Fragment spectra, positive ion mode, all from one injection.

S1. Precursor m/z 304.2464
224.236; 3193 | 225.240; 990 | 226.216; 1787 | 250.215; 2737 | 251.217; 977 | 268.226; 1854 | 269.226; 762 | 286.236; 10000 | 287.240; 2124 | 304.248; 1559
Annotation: Likely formula C16H33NO4 ([M+H]+, ion C16H34NO4+). Confidence 0.90. Elutes at 2.8 min.
Annotated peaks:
- 304.248 = C16H34NO4+ (precursor)
- 286.236 = C16H32NO3+ (H2O lost)
- 268.226 = C16H30NO2+ (2 H2O lost)
- 250.215 = C16H28NO+ (3 H2O lost)
- 226.216 = C14H28NO+ (C2H6O3 lost)
- 224.236 = C15H30N+ (CH4O4 lost)

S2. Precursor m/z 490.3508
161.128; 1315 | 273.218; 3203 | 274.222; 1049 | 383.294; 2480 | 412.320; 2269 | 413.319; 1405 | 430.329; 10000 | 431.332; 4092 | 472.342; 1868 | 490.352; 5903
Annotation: Likely formula C29H47NO5 ([M+H]+, ion C29H48NO5+). Confidence 0.93. Elutes at 3.2 min.
Structure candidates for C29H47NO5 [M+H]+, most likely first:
- CC(=O)OC1CC(CO)CNC12OC1CC3C4CCC5CC(O)CCC5(C)C4CCC3(C)C1C2C (in silico) (0.15)
- CC(=O)OC1CCC2(C)C(CCC3C2CCC2(C)C3CC3OC4(NCC(CO)CC4O)C(C)C32)C1 (in silico) (0.03)
- something else (0.82)
Annotated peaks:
- 490.352 = C29H48NO5+ (precursor)
- 472.342 = C29H46NO4+ (H2O lost)
- 430.329 = C27H44NO3+ (C2H4O2 lost)
- 413.319 = C24H45O5+ (C5H3N lost)
- 412.320 = C27H42NO2+ (C2H6O3 lost)
- 383.294 = C26H39O2+
- 273.218 = C19H29O+

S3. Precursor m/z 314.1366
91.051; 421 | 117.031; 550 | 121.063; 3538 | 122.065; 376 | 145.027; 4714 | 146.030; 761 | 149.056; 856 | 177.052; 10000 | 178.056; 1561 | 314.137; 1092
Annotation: Neutral formula C18H19NO4 ([M+H]+); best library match feruloyltyramine, SMILES COc1cc(C=CC(=O)NCCc2ccc(O)cc2)ccc1O. Elutes at 3.3 min.
Annotated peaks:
- 314.137 = C18H20NO4+ (precursor)
- 177.052 = C10H9O3+ feruloyl acylium
- 145.027 = C9H5O2+
- 121.063 = C8H9O+ from *CCc1ccc(O)cc1
- 117.031 = C8H5O+

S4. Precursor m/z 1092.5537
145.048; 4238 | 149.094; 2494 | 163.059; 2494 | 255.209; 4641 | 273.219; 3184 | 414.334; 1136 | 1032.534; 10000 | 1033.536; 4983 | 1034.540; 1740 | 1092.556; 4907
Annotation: Likely formula C52H85NO23 ([M+H]+, ion C52H86NO23+). Class: Steroids and steroid derivatives. Confidence 0.94. Elutes at 3.4 min.
Structure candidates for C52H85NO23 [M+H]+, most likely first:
- CC(=O)OC1CC(C)CNC12OC1CC3C4CCC5CC(OC6OC(CO)C(OC7OC(CO)C(O)C(OC8OCC(O)C(O)C8O)C7OC7OC(CO)C(O)C(O)C7O)C(O)C6O)CCC5(C)C4CCC3(C)C1C2C (0.41)
- something else (0.59)
Annotated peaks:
- 1092.556 = C52H86NO23+ (precursor)
- 1032.534 = C50H82NO21+ (C2H4O2 lost)
- 414.334 = C27H44NO2+
- 273.219 = C19H29O+
- 255.209 = C19H27+
- 163.059 = C6H11O5+
- 149.094 = C10H13O+
- 145.048 = C6H9O4+

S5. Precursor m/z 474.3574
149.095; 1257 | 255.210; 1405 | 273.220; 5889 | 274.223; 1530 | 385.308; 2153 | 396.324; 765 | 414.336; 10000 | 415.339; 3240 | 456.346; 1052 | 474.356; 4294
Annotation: Ion formula C29H48NO4+; adduct and structure open. Class: Steroids and steroid derivatives. Confidence 0.99. Elutes at 3.5 min.
Annotated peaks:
- 474.356 = C29H48NO4+ (precursor)
- 456.346 = C29H46NO3+ (H2O lost)
- 414.336 = C27H44NO2+ (C2H4O2 lost)
- 396.324 = C27H42NO+ (C2H6O3 lost)
- 385.308 = C26H41O2+ (C3H7NO2 lost)
- 273.220 = C19H29O+
- 255.210 = C19H27+
- 149.095 = C10H13O+

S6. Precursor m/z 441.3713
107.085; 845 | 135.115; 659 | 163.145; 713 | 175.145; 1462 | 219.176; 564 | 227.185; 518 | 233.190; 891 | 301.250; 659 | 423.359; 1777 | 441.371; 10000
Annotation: Ion formula C30H49O2+; adduct and structure open. Confidence 0.98. Elutes at 8.2 min.
Annotated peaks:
- 441.371 = C30H49O2+ (precursor)
- 423.359 = C30H47O+ (H2O lost)
- 301.250 = C21H33O+
- 233.190 = C16H25O+
- 175.145 = C13H19+
- 163.145 = C12H19+
- 135.115 = C10H15+
- 107.085 = C8H11+

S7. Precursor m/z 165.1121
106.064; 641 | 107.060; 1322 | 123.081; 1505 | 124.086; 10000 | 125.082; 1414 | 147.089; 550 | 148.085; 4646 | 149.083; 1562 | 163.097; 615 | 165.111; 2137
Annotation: Ion formula C8H13N4+; adduct and structure open. Confidence 1.00. Elutes at 12.1 min.
Annotated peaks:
- 165.111 = C8H13N4+ (precursor)
- 148.085 = C8H10N3+ (NH3 lost)
- 125.082 = C5H9N4+ (C3H4 lost)
- 124.086 = C6H10N3+ (C2H3N lost)
- 107.060 = C6H7N2+ (C2H6N2 lost)
- 106.064 = C7H8N+ (CH5N3 lost)

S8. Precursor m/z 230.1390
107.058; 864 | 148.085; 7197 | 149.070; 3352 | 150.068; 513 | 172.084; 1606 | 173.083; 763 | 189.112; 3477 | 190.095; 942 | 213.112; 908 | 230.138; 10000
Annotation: Ion formula C12H16N5+; adduct and structure open. Confidence 1.00. Elutes at 12.1 min.
Annotated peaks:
- 230.138 = C12H16N5+ (precursor)
- 213.112 = C12H13N4+ (NH3 lost)
- 189.112 = C10H13N4+ (C2H3N lost)
- 172.084 = C10H10N3+ (C2H6N2 lost)
- 148.085 = C8H10N3+ (C4H6N2 lost)
- 107.058 = C6H7N2+

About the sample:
Organism or sample type: Solanum lycopersicum
Mass spectrometer: maXis
Study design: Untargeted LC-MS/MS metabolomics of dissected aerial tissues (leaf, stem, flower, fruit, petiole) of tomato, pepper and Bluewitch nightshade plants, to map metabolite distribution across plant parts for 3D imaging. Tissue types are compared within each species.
Method: maXis QTOF, C18, positive mode
Project: 3D Nightshade MaXis
